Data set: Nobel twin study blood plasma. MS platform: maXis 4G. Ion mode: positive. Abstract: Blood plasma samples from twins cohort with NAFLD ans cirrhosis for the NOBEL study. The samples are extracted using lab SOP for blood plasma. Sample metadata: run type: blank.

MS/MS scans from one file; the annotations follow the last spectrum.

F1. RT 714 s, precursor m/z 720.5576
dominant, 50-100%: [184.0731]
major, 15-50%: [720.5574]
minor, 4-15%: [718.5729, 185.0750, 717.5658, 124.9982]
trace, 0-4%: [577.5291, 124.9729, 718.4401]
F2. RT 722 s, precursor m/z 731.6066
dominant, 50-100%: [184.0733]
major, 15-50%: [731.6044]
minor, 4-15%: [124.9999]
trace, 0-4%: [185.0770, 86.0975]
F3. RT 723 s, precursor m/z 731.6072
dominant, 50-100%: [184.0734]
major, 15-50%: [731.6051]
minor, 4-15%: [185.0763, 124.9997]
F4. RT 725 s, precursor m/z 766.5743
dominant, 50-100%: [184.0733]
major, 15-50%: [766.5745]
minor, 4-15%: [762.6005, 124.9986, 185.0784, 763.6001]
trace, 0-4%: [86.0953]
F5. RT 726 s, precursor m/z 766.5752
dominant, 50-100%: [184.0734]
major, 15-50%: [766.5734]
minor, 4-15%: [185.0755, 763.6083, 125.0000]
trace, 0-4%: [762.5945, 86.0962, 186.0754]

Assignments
F1 (720.5576): PC 31:0, C39H78NO8P, [M+H]+; phosphatidylcholine by its class-specific fragments.
F2 (731.6066): Peaks explained: 184.0733 C5H15NO4P+, 124.9999 C2H6O4P+. Ion formula C41H84N2O6P+; adduct and structure open. Likely class: Sphingolipids.
F3 (731.6072): [M+H]+ of SM 36:1;O2, C41H83N2O6P (rule-based lipid annotation).
F4 (766.5743): Lipid: PC O-36:5 (C44H80NO7P, [M+H]+).
F5 (766.5752): [M+H]+ of PC O-36:5, C44H80NO7P (rule-based lipid annotation). Sum composition; the individual chains are not resolved.
